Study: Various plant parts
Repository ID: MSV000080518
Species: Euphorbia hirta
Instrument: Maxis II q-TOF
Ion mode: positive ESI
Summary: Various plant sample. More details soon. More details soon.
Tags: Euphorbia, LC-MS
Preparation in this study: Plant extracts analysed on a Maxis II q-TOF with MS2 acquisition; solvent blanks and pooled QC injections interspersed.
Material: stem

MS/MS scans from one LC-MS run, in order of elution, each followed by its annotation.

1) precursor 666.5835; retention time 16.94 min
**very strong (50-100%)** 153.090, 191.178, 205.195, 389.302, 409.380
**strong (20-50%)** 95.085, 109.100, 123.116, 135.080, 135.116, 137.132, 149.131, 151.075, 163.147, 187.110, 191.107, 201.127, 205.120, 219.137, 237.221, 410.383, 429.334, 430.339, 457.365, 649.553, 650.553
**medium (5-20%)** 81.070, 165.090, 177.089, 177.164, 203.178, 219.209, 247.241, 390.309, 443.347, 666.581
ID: Ion formula C44H76NO3+; adduct and structure open. Estimated probability 0.96.
Annotated peaks: 81.070 = C6H9+ | 95.085 = C7H11+ | 109.100 = C8H13+ | 123.116 = C9H15+ | 135.080 = C9H11O+ | 135.116 = C10H15+ | 137.132 = C10H17+ | 151.075 = C9H11O2+ | 153.090 = C9H13O2+ | 163.147 = C12H19+ | 165.090 = C10H13O2+ | 177.089 = C11H13O2+ | 177.164 = C13H21+ | 187.110 = C13H15O+ | 191.107 = C12H15O2+ | 191.178 = C14H23+ | 201.127 = C14H17O+ | 203.178 = C15H23+ | 205.195 = C15H25+ | 219.137 = C14H19O2+ | 219.209 = C16H27+ | 237.221 = C16H29O+ | 247.241 = C18H31+ | 389.302 = C25H41O3+ | 390.309 = C25H42O3+• | 409.380 = C30H49+ | 429.334 = C28H45O3+ | 443.347 = C29H47O3+ | 457.365 = C30H49O3+ | 649.553 = C44H73O3+ (NH3 lost) | 650.553 = C43H72NO3+ (CH4 lost) | 666.581 = precursor

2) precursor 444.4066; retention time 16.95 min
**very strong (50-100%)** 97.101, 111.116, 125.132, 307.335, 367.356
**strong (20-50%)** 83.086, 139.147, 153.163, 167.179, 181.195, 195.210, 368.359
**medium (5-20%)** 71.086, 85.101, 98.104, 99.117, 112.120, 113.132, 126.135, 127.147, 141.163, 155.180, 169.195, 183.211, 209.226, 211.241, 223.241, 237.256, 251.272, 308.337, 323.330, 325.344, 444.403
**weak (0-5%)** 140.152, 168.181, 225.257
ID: Formula C26H53NO4 ([M+H]+), rings plus double bonds: 1. No structure assigned.
Annotated peaks: 71.086 = C5H11+ | 83.086 = C6H11+ | 85.101 = C6H13+ | 97.101 = C7H13+ | 99.117 = C7H15+ | 111.116 = C8H15+ | 113.132 = C8H17+ | 125.132 = C9H17+ | 127.147 = C9H19+ | 139.147 = C10H19+ | 141.163 = C10H21+ | 153.163 = C11H21+ | 155.180 = C11H23+ | 167.179 = C12H23+ | 169.195 = C12H25+ | 181.195 = C13H25+ | 183.211 = C13H27+ | 195.210 = C14H27+ | 209.226 = C15H29+ | 211.241 = C15H31+ | 223.241 = C16H31+ | 225.257 = C16H33+ | 237.256 = C17H33+ | 251.272 = C18H35+ | 307.335 = C22H43+ | 323.330 = C22H43O+ | 325.344 = C22H45O+ | 367.356 = C24H47O2+ (C2H7NO2 lost) | 444.403 = precursor

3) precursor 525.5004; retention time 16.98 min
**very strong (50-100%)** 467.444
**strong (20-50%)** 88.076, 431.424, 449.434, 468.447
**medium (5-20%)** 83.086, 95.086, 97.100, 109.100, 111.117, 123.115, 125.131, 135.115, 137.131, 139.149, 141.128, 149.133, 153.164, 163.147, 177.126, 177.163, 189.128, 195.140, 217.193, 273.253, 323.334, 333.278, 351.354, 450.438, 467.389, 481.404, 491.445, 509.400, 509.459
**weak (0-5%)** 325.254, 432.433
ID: Ion formula C32H65N2O3+; adduct and structure open. This ion alone may not settle the call. Estimated probability 0.95.
Annotated peaks: 83.086 = C6H11+ | 88.076 = C4H10NO+ | 95.086 = C7H11+ | 97.100 = C7H13+ | 109.100 = C8H13+ | 111.117 = C8H15+ | 123.115 = C9H15+ | 125.131 = C9H17+ | 135.115 = C10H15+ | 137.131 = C10H17+ | 139.149 = C10H19+ | 141.128 = C9H17O+ | 153.164 = C11H21+ | 163.147 = C12H19+ | 177.126 = C12H17O+ | 177.163 = C13H21+ | 189.128 = C13H17O+ | 273.253 = C15H33N2O2+ | 431.424 = C30H55O+ (C2H10N2O2 lost) | 449.434 = C30H57O2+ (C2H8N2O lost) | 467.444 = C30H59O3+ (C2H6N2 lost)

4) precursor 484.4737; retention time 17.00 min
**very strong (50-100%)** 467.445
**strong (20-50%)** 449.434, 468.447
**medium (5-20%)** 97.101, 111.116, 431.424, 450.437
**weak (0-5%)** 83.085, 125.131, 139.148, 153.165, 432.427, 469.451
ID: C30H62NO3+; most likely C30H58O3 as [M+NH4]+. No structure assigned. Estimated probability 0.99.
Annotated peaks: 97.101 = C7H13+ | 111.116 = C8H15+ | 125.131 = C9H17+ | 431.424 = C30H55O+ (2 H2O + NH3 lost) | 449.434 = C30H57O2+ (H2O + NH3 lost) | 467.445 = C30H59O3+ (NH3 lost)

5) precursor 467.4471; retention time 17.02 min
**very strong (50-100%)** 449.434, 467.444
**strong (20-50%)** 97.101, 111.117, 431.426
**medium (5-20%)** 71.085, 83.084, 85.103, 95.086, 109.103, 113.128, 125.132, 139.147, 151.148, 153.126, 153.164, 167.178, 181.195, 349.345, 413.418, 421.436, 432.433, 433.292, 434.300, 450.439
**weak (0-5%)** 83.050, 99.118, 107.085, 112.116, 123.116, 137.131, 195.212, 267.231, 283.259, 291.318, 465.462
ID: Ion formula C30H59O3+; adduct and structure open. Estimated probability 0.96.
Annotated peaks: 71.085 = C5H11+ | 95.086 = C7H11+ | 97.101 = C7H13+ | 107.085 = C8H11+ | 111.117 = C8H15+ | 123.116 = C9H15+ | 125.132 = C9H17+ | 139.147 = C10H19+ | 151.148 = C11H19+ | 153.126 = C10H17O+ | 153.164 = C11H21+ | 167.178 = C12H23+ | 181.195 = C13H25+ | 195.212 = C14H27+ | 267.231 = C17H31O2+ | 349.345 = C24H45O+ | 421.436 = C29H57O+ (CH2O2 lost) | 431.426 = C30H55O+ (2 H2O lost) | 449.434 = C30H57O2+ (H2O lost) | 467.444 = precursor

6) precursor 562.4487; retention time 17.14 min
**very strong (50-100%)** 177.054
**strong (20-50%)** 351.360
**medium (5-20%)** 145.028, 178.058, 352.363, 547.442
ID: C34H60NO5+; most likely C34H56O5 as [M+NH4]+. No structure assigned. Likely class: Cinnamic acids and derivatives. Estimated probability 0.97.
Annotated peaks: 145.028 = C9H5O2+ | 177.054 = C10H9O3+ | 351.360 = C24H47O+

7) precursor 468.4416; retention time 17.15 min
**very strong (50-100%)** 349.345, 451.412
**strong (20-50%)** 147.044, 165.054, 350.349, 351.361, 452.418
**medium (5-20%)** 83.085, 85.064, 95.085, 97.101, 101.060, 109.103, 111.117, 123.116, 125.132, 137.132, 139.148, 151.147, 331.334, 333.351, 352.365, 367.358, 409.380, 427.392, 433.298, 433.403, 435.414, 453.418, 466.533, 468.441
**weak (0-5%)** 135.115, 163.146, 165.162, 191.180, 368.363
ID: C29H58NO3+; most likely C29H54O3 as [M+NH4]+. No structure assigned. Estimated probability 0.92.
Annotated peaks: 83.085 = C6H11+ | 85.064 = C5H9O+ | 95.085 = C7H11+ | 97.101 = C7H13+ | 101.060 = C5H9O2+ | 111.117 = C8H15+ | 123.116 = C9H15+ | 125.132 = C9H17+ | 137.132 = C10H17+ | 139.148 = C10H19+ | 151.147 = C11H19+ | 165.162 = C12H21+ | 191.180 = C14H23+ | 333.351 = C24H45+ | 349.345 = C24H45O+ | 351.361 = C24H47O+ | 367.358 = C24H47O2+ | 433.403 = C29H53O2+ (H2O + NH3 lost) | 451.412 = C29H55O3+ (NH3 lost) | 468.441 = precursor

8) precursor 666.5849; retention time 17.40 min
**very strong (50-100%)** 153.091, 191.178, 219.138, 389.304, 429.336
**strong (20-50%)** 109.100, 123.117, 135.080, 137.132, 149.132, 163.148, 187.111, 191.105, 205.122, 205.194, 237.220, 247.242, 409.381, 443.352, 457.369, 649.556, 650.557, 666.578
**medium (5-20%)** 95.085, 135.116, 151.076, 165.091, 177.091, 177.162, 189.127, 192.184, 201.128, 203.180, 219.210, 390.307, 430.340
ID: C44H76NO3+; most likely C44H72O3 as [M+NH4]+. No structure assigned. Estimated probability 0.94.
Possible structures for C44H72O3 [M+NH4]+ (probability): CCCCCCCCCCCCCCCC(=O)Oc1cc2c(c(C)c1C)OC(C)(CCC=C(C)CCC=C(C)CCC=C(C)C)CC2 (in silico): 0.09 | CCCCCCCCCCCCCCC(=O)Oc1c(C)c(C)c2c(c1C)CCC(C)(CCC=C(C)CCC=C(C)CCC=C(C)C)O2 (in silico): 0.04 | CCCCCCCCCCCCCCCC(=O)Oc1cc(C)c2c(c1C)CCC(C)(CCC=C(C)CCC=C(C)CCC=C(C)C)O2 (in silico): 0.03 | other: 0.84
Annotated peaks: 95.085 = C7H11+ | 109.100 = C8H13+ | 123.117 = C9H15+ | 135.080 = C9H11O+ | 135.116 = C10H15+ | 137.132 = C10H17+ | 151.076 = C9H11O2+ | 153.091 = C9H13O2+ | 163.148 = C12H19+ | 165.091 = C10H13O2+ | 177.091 = C11H13O2+ | 177.162 = C13H21+ | 187.111 = C13H15O+ | 189.127 = C13H17O+ | 191.105 = C12H15O2+ | 191.178 = C14H23+ | 201.128 = C14H17O+ | 203.180 = C15H23+ | 205.122 = C13H17O2+ | 205.194 = C15H25+ | 219.138 = C14H19O2+ | 219.210 = C16H27+ | 237.220 = C16H29O+ | 247.242 = C18H31+ | 389.304 = C25H41O3+ | 409.381 = C30H49+ | 429.336 = C28H45O3+ | 443.352 = C29H47O3+ | 457.369 = C30H49O3+ | 649.556 = C44H73O3+ (NH3 lost) | 650.557 = C44H74O3+• | 666.578 = precursor

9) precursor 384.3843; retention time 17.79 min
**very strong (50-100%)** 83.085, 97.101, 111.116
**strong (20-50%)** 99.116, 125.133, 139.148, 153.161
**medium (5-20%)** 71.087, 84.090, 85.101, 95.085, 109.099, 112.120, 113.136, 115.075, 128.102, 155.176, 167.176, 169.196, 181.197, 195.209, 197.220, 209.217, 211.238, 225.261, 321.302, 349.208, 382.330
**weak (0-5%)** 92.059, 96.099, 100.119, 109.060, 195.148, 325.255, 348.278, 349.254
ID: Ion formula C24H50NO2+; adduct and structure open. Estimated probability 0.98.
Annotated peaks: 83.085 = C6H11+ | 85.101 = C6H13+ | 95.085 = C7H11+ | 97.101 = C7H13+ | 99.116 = C7H15+ | 111.116 = C8H15+ | 115.075 = C6H11O2+ | 125.133 = C9H17+ | 139.148 = C10H19+ | 169.196 = C12H25+ | 195.209 = C14H27+

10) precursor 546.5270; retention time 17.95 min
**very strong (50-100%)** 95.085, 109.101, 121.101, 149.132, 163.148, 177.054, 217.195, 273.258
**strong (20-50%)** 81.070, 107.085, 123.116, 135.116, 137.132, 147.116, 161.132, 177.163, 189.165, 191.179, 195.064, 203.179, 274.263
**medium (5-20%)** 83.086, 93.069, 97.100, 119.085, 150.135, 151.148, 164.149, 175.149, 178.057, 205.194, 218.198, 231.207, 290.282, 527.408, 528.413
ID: C36H68NO2+; most likely C36H64O2 as [M+NH4]+. No structure assigned. Estimated probability 0.94.
Annotated peaks: 81.070 = C6H9+ | 83.086 = C6H11+ | 93.069 = C7H9+ | 95.085 = C7H11+ | 97.100 = C7H13+ | 107.085 = C8H11+ | 109.101 = C8H13+ | 119.085 = C9H11+ | 121.101 = C9H13+ | 123.116 = C9H15+ | 135.116 = C10H15+ | 137.132 = C10H17+ | 147.116 = C11H15+ | 151.148 = C11H19+ | 161.132 = C12H17+ | 163.148 = C12H19+ | 177.163 = C13H21+ | 191.179 = C14H23+ | 203.179 = C15H23+ | 205.194 = C15H25+ | 217.195 = C16H25+ | 273.258 = C20H33+ | 290.282 = C20H36N+

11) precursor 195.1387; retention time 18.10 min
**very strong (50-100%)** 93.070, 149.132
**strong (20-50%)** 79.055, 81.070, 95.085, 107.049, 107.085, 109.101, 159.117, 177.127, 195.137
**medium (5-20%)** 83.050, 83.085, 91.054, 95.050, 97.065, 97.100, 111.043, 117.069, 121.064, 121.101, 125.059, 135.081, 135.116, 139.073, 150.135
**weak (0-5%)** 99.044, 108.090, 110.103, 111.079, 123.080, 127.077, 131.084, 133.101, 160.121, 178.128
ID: Ion formula C12H19O2+; adduct and structure open. Estimated probability 1.00.
Annotated peaks: 79.055 = C6H7+ | 81.070 = C6H9+ | 83.050 = C5H7O+ | 83.085 = C6H11+ | 91.054 = C7H7+ | 93.070 = C7H9+ | 95.050 = C6H7O+ | 95.085 = C7H11+ | 97.065 = C6H9O+ (C6H10O lost) | 97.100 = C7H13+ (C5H6O2 lost) | 107.049 = C7H7O+ (C5H12O lost) | 107.085 = C8H11+ (C4H8O2 lost) | 109.101 = C8H13+ (C4H6O2 lost) | 111.043 = C6H7O2+ (C6H12 lost) | 117.069 = C9H9+ (C3H10O2 lost) | 121.064 = C8H9O+ (C4H10O lost) | 121.101 = C9H13+ (C3H6O2 lost) | 125.059 = C7H9O2+ (C5H10 lost) | 133.101 = C10H13+ (C2H6O2 lost) | 135.081 = C9H11O+ (C3H8O lost) | 135.116 = C10H15+ (C2H4O2 lost) | 159.117 = C12H15+ (2 H2O lost) | 177.127 = C12H17O+ (H2O lost) | 195.137 = precursor

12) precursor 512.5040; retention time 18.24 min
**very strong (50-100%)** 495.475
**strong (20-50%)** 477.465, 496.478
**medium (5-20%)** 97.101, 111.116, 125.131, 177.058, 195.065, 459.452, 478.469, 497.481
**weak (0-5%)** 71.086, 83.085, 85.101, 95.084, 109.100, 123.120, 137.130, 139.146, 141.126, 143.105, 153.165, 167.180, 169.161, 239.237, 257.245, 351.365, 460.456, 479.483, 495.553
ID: C32H66NO3+; most likely C32H62O3 as [M+NH4]+. No structure assigned. Estimated probability 0.96.
Annotated peaks: 97.101 = C7H13+ | 111.116 = C8H15+ | 459.452 = C32H59O+ (2 H2O + NH3 lost) | 477.465 = C32H61O2+ (H2O + NH3 lost) | 495.475 = C32H63O3+ (NH3 lost)

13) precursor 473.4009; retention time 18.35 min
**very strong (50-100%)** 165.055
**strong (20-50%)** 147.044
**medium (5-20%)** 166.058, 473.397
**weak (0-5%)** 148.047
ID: Ion formula C31H53O3+; adduct and structure open. Likely class: Cinnamic acids and derivatives. Estimated probability 1.00.
Annotated peaks: 147.044 = C9H7O2+ | 165.055 = C9H9O3+ | 473.397 = precursor

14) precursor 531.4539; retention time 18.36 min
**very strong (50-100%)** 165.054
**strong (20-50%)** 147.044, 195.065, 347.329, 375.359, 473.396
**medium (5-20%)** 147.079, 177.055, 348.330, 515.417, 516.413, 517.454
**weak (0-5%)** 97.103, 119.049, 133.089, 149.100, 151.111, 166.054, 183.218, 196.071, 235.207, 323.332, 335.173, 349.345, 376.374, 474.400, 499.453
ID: Ion formula C33H59N2O3+; adduct and structure open. This ion alone may not settle the call. Estimated probability 0.95.
Annotated peaks: 119.049 = C8H7O+ | 147.044 = C9H7O2+ | 147.079 = C10H11O+ | 165.054 = C9H9O3+ | 177.055 = C10H9O3+ | 347.329 = C24H43O+ | 473.396 = C31H53O3+ (C2H6N2 lost) | 515.417 = C32H55N2O3+ (CH4 lost)

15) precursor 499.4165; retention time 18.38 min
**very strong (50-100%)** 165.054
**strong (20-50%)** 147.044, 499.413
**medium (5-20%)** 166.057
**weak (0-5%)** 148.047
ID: Ion formula C33H55O3+; adduct and structure open. Likely class: Cinnamic acids and derivatives. Estimated probability 0.91.
Annotated peaks: 147.044 = C9H7O2+ | 165.054 = C9H9O3+ | 499.413 = precursor

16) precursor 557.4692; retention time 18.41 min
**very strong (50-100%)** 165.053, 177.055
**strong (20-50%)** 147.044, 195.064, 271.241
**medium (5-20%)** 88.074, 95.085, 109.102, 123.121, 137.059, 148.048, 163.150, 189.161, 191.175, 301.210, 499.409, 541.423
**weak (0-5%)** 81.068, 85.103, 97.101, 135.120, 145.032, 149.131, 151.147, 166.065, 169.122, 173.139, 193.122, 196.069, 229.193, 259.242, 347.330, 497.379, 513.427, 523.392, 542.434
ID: Ion formula C35H61N2O3+; adduct and structure open. This ion alone may not settle the call. Estimated probability 0.96.
Annotated peaks: 95.085 = C7H11+ | 97.101 = C7H13+ | 137.059 = C8H9O2+ | 147.044 = C9H7O2+ | 165.053 = C9H9O3+ | 166.065 = C12H8N+ | 169.122 = C10H17O2+ | 177.055 = C10H9O3+ | 191.175 = C9H23N2O2+ | 271.241 = C20H31+ | 499.409 = C33H55O3+ (C2H6N2 lost)

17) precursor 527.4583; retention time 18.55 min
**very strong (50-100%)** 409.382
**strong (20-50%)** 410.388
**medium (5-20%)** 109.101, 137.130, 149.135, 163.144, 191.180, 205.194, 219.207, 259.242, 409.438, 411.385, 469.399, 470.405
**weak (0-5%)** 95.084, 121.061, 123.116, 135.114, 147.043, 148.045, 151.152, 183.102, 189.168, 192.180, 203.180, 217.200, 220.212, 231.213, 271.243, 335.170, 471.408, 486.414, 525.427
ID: Ion formula C34H59N2O2+; adduct and structure open. This ion alone may not settle the call. Estimated probability 0.97.
Annotated peaks: 109.101 = C8H13+ | 163.144 = C7H19N2O2+ | 191.180 = C14H23+ | 205.194 = C15H25+ | 219.207 = C11H27N2O2+ | 259.242 = C19H31+ | 409.382 = C30H49+ | 469.399 = C32H53O2+ (C2H6N2 lost)

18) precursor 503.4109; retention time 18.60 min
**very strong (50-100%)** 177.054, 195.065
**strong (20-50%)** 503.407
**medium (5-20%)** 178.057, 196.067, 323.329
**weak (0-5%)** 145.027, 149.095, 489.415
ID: Ion formula C32H55O4+; adduct and structure open. Likely class: Cinnamic acids and derivatives. Estimated probability 0.96.
Annotated peaks: 177.054 = C10H9O3+ | 195.065 = C10H11O4+ | 323.329 = C22H43O+ | 503.407 = precursor
